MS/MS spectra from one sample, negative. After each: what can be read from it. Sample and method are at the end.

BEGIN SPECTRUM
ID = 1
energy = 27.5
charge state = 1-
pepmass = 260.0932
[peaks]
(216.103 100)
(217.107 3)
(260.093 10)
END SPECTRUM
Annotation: C14H14NO4-; most likely C14H15NO4 as [M-H]-. No structure assigned.
Annotated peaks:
m/z 260.093 C14H14NO4- (precursor)
m/z 216.103 C13H14NO2-
Chance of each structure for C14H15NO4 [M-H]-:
7-(diethylamino)-2-oxochromene-3-carboxylic acid, CCN(CC)c1ccc2cc(C(=O)O)c(=O)oc2c1 (0.14)
not listed (0.86)

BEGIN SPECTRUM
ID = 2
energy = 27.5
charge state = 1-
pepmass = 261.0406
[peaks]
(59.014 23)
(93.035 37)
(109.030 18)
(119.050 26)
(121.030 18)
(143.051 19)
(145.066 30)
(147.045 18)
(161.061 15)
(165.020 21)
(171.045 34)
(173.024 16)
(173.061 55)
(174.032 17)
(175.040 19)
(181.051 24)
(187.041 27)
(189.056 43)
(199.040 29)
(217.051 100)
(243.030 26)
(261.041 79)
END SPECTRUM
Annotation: Composition C13H9O6-; not identified further.
Annotated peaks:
m/z 261.041 C13H9O6- (precursor)
m/z 243.030 C13H7O5-
m/z 217.051 C12H9O4-
m/z 199.040 C12H7O3-
m/z 189.056 C11H9O3-
m/z 187.041 C11H7O3-
m/z 175.040 C10H7O3-
m/z 174.032 C10H6O3-•
m/z 173.061 C11H9O2-
m/z 171.045 C11H7O2-
m/z 165.020 C8H5O4-
m/z 161.061 C10H9O2-
m/z 147.045 C9H7O2-
m/z 145.066 C10H9O-
m/z 143.051 C10H7O-
m/z 121.030 C7H5O2-
m/z 109.030 C6H5O2-
m/z 93.035 C6H5O-
m/z 59.014 C2H3O2-

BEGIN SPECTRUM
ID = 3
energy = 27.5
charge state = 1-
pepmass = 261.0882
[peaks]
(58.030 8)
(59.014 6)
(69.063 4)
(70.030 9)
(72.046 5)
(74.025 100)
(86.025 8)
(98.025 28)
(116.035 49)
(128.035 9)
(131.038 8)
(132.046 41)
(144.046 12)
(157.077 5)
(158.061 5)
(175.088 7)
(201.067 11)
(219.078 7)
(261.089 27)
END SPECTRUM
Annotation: Composition C13H13N2O4-; not identified further.
Annotated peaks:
m/z 261.089 C13H13N2O4- (precursor)
m/z 219.078 C11H11N2O3-
m/z 201.067 C11H9N2O2-
m/z 175.088 C10H11N2O-
m/z 158.061 C10H8NO-
m/z 157.077 C10H9N2-
m/z 144.046 C9H6NO-
m/z 132.046 C8H6NO-
m/z 128.035 C5H6NO3-
m/z 116.035 C4H6NO3-
m/z 98.025 C4H4NO2-
m/z 86.025 C3H4NO2-
m/z 74.025 C2H4NO2-
m/z 72.046 C3H6NO-
m/z 70.030 C3H4NO-
m/z 59.014 C2H3O2-
m/z 58.030 C2H4NO-

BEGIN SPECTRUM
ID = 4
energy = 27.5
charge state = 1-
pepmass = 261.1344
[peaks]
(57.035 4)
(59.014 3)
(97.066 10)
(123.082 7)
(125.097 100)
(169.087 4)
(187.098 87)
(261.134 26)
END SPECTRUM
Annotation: Composition C12H21O6-; not identified further. Class: Hydroxy acids and derivatives.
Annotated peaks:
m/z 261.134 C12H21O6- (precursor)
m/z 187.098 C9H15O4-
m/z 169.087 C9H13O3-
m/z 125.097 C8H13O-
m/z 123.082 C8H11O-
m/z 97.066 C6H9O-
m/z 57.035 C3H5O-

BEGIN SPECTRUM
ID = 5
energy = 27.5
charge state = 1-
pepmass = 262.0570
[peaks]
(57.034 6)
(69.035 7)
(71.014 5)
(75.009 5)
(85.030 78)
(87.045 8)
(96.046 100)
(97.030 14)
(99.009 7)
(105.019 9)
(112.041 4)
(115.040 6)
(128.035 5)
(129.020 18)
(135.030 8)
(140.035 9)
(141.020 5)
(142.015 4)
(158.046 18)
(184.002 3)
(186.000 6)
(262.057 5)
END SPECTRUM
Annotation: C9H12NO8-; most likely C9H13NO8 as [M-H]-. No structure assigned.
Annotated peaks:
m/z 262.057 C9H12NO8- (precursor)
m/z 158.046 C6H8NO4-
m/z 142.015 C5H4NO4-
m/z 141.020 C6H5O4-
m/z 140.035 C6H6NO3-
m/z 135.030 C4H7O5-
m/z 129.020 C5H5O4-
m/z 128.035 C5H6NO3-
m/z 115.040 C5H7O3-
m/z 112.041 C5H6NO2-
m/z 105.019 C3H5O4-
m/z 99.009 C4H3O3-
m/z 97.030 C5H5O2-
m/z 96.046 C5H6NO-
m/z 87.045 C4H7O2-
m/z 85.030 C4H5O2-
m/z 75.009 C2H3O3-
m/z 71.014 C3H3O2-
m/z 69.035 C4H5O-
m/z 57.034 C3H5O-
Chance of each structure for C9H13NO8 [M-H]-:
Ascorbalamic acid, O=C(O)C1CC(O)(C2(O)OCC(O)C2O)C(=O)N1 (0.27)
O=C1NC(=O)C(C2OC(CO)C(O)C(O)C2O)O1 (0.05)
not listed (0.68)

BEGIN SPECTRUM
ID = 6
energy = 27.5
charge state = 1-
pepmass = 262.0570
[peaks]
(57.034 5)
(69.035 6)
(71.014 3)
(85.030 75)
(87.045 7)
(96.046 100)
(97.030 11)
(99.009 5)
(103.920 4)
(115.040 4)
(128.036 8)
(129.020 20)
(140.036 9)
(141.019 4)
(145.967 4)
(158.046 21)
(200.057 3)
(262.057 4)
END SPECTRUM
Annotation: C9H12NO8-; most likely C9H13NO8 as [M-H]-. No structure assigned.
Annotated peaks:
m/z 262.057 C9H12NO8- (precursor)
m/z 158.046 C6H8NO4-
m/z 141.019 C6H5O4-
m/z 140.036 C6H6NO3-
m/z 129.020 C5H5O4-
m/z 128.036 C5H6NO3-
m/z 99.009 C4H3O3-
m/z 97.030 C5H5O2-
m/z 96.046 C5H6NO-
m/z 87.045 C4H7O2-
m/z 85.030 C4H5O2-
m/z 69.035 C4H5O-
m/z 57.034 C3H5O-
Chance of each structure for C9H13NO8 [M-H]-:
Ascorbalamic acid, O=C(O)C1CC(O)(C2(O)OCC(O)C2O)C(=O)N1 (0.27)
O=C1NC(=O)C(C2OC(CO)C(O)C(O)C2O)O1 (0.05)
not listed (0.68)

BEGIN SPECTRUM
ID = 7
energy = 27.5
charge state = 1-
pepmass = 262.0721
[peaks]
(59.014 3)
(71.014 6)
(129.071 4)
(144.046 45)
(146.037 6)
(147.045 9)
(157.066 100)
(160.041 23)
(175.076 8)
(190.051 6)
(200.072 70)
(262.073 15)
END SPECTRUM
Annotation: Composition C13H12NO5-; not identified further.
Annotated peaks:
m/z 262.073 C13H12NO5- (precursor)
m/z 200.072 C12H10NO2-
m/z 190.051 C10H8NO3-
m/z 175.076 C11H11O2-
m/z 160.041 C9H6NO2-
m/z 157.066 C11H9O-
m/z 147.045 C9H7O2-
m/z 144.046 C9H6NO-
m/z 71.014 C3H3O2-

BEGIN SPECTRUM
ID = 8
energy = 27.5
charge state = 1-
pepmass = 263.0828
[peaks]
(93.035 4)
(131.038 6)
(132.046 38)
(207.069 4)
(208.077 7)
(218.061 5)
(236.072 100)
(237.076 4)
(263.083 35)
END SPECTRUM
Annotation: C16H11N2O2-; most likely C16H12N2O2 as [M-H]-. No structure assigned.
Annotated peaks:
m/z 263.083 C16H11N2O2- (precursor)
m/z 236.072 C15H10NO2-
m/z 218.061 C15H8NO-
m/z 208.077 C14H10NO-
m/z 132.046 C8H6NO-

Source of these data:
Species named by the depositors: Clematis chinensis
MS platform: Q Exactive
Data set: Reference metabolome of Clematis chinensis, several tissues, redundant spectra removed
